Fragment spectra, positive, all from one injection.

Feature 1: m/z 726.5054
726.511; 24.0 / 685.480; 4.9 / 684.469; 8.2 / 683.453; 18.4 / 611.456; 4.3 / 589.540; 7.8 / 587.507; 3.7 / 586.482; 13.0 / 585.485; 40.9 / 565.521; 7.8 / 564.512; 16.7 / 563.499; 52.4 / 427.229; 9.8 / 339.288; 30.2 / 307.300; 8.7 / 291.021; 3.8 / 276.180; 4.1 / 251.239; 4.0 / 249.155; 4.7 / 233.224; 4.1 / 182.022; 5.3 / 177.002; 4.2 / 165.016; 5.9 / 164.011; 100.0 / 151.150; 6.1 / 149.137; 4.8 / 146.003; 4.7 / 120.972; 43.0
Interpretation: PE 35:4, C40H72NO8P, [M+H]+; phosphatidylethanolamine by its class-specific fragments. Elutes at 8.9 min.
Peak formulas, by exact mass: 726.511 = C40H73NO8P+ precursor | 685.480 = C38H70O8P+ (C2H3N lost) | 683.453 = C37H66NO8P+• | 565.521 = C36H69O4+ | 427.229 = C22H36O6P+ | 307.300 = C21H39O+ | 182.022 = C4H9NO5P+ | 164.011 = C4H7NO4P+

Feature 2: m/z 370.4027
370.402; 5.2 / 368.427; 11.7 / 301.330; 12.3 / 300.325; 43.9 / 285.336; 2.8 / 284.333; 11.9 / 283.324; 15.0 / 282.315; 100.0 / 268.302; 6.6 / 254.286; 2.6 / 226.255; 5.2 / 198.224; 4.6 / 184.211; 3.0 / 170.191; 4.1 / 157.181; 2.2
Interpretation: Ion formula C24H52NO+; adduct and structure open. Elutes at 11.4 min.
Peak formulas, by exact mass: 370.402 = C24H52NO+ precursor | 284.333 = C19H42N+ (C5H10O lost) | 282.315 = C19H40N+ (C5H12O lost) | 268.302 = C18H38N+ | 226.255 = C15H32N+ | 198.224 = C13H28N+ | 170.191 = C11H24N+

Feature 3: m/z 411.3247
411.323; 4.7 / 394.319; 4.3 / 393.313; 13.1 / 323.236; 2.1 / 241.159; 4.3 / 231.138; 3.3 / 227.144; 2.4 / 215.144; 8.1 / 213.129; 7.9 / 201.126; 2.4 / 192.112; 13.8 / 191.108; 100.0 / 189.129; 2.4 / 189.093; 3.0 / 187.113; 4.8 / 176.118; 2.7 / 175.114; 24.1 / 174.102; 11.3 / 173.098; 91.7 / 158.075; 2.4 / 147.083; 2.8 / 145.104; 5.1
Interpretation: Ion C28H43O2+, likely [M+H]+ of C28H42O2; structure open. Elutes at 7.7 min.
Ranked candidates: C=C(CCC(C)C1CCC2C3=C(CCC21C)C1(C)CCC(O)CC1=CC3=O)C(C)C as [M+H]+ (in silico), p=18% | Ergosterol peroxide, CC(C)C(C)C=CC(C)C1CCC2C1(C)CCC1C23C=CC2(CC(O)CCC12C)OO3 as [M+H-H2O]+, p=13% | not listed, p=69%
Peak formulas, by exact mass: 411.323 = C28H43O2+ precursor | 241.159 = C17H21O+ | 215.144 = C15H19O+ | 213.129 = C15H17O+ | 191.108 = C12H15O2+ | 187.113 = C13H15O+ | 175.114 = C12H15O+ | 173.098 = C12H13O+

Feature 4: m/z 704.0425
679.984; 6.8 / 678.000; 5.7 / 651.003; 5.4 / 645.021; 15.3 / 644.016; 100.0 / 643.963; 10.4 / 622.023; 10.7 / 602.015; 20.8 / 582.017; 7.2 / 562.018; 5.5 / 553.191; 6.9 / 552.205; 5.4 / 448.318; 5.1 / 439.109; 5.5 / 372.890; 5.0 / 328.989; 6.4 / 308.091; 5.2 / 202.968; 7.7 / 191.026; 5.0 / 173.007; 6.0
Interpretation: Ion C19H22ClF3N3O20+; neutral C19H21ClF3N3O20, RDBE 9; structure open. Elutes at 12.9 min.
Peak formulas, by exact mass: 651.003 = C19H15ClF3N2O18+ (2 H2O + NH3 lost) | 644.016 = C18H18ClF3NO19+ (CH4N2O lost) | 643.963 = C16H12ClF3N2O20+• | 173.007 = C4H4F3O4+

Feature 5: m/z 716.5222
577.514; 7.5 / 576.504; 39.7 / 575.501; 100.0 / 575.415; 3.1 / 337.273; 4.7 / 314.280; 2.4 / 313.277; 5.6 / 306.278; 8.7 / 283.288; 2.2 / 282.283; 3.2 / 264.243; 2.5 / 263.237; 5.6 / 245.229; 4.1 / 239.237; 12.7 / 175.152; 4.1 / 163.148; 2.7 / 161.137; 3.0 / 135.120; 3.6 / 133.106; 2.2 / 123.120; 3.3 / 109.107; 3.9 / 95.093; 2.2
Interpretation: Fragments are those of a phosphatidylethanolamine. Mass fits PE 34:2, C39H74NO8P, as [M+H]+. Only the total of carbons and double bonds is known. Elutes at 8.0 min.
Peak formulas, by exact mass: 313.277 = C19H37O3+ | 263.237 = C18H31O+ | 239.237 = C16H31O+

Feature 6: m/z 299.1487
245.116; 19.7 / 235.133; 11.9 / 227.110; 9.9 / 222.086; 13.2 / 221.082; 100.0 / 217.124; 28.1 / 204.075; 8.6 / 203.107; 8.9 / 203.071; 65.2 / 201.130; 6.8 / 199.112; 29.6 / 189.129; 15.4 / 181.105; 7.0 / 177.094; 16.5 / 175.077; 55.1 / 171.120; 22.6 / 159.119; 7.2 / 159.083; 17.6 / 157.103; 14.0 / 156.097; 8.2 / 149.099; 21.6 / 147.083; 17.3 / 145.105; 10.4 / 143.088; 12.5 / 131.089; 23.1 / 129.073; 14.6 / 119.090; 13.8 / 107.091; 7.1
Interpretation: [M+H]+ of Hydroheptilidic-acid (C15H22O6); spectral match. CC(C)C1CCC2(O)COC(=O)C2C1C=C(CO)C(=O)O. Elutes at 3.2 min.
Peak formulas, by exact mass: 235.133 = C14H19O3+ (CH2O2 + H2O lost) | 221.082 = C12H13O4+ (C3H10O2 lost) | 217.124 = C14H17O2+ (CH6O4 lost) | 203.071 = C12H11O3+ (C3H12O3 lost) | 199.112 = C14H15O+ | 189.129 = C13H17O+

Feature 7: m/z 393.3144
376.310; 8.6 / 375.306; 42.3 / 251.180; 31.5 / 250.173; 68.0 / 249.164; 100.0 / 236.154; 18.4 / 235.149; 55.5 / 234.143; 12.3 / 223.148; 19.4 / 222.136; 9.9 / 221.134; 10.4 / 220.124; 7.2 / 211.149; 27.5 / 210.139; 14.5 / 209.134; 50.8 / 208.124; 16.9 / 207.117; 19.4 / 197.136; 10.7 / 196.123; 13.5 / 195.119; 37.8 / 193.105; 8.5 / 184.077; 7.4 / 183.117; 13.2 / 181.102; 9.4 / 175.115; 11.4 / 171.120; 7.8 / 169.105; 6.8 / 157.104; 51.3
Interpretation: Best ion formula, uncertain: C28H41O+. Elutes at 8.0 min.
Peak formulas, by exact mass: 375.306 = C28H39+ (H2O lost) | 251.180 = C19H23+ | 250.173 = C19H22+• | 249.164 = C19H21+ | 235.149 = C18H19+ | 234.143 = C18H18+• | 223.148 = C17H19+ | 221.134 = C17H17+ | 211.149 = C16H19+ | 209.134 = C16H17+ | 207.117 = C16H15+ | 195.119 = C15H15+ | 183.117 = C14H15+ | 181.102 = C14H13+

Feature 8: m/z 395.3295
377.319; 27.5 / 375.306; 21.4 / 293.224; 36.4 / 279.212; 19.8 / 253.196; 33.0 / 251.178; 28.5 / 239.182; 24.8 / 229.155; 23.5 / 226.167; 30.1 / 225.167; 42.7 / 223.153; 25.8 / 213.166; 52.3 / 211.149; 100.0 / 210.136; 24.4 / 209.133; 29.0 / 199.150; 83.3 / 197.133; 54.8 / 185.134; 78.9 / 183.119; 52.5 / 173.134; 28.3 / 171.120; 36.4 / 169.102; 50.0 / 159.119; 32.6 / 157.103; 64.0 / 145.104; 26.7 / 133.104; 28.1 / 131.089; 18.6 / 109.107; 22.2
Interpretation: Ion formula C28H43O+; adduct and structure open. Likely class: Steroids and steroid derivatives. Elutes at 7.9 min.
Peak formulas, by exact mass: 279.212 = C21H27+ | 253.196 = C19H25+ | 239.182 = C18H23+ | 213.166 = C16H21+ | 211.149 = C16H19+ | 209.133 = C16H17+ | 199.150 = C15H19+ | 197.133 = C15H17+ | 185.134 = C14H17+ | 183.119 = C14H15+ | 173.134 = C13H17+ | 169.102 = C13H13+ | 159.119 = C12H15+ | 157.103 = C12H13+

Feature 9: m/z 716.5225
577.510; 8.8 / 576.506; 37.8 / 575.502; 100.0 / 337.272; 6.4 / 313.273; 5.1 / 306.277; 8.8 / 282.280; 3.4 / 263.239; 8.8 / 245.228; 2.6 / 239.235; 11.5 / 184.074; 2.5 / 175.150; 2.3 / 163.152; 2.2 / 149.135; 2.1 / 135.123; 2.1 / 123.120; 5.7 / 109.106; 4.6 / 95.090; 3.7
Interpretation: Level 3: PE 34:2 | C39H74NO8P | [M+H]+. Elutes at 8.1 min.
Peak formulas, by exact mass: 313.273 = C19H37O3+ | 263.239 = C18H31O+

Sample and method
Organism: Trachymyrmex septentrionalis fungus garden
Acquired on: maXis
Time: day 4
Extract: dichloromethane:methanol 2:1
Material: fungus garden
Treatment: Trichoderma sp. JKS1884
Title: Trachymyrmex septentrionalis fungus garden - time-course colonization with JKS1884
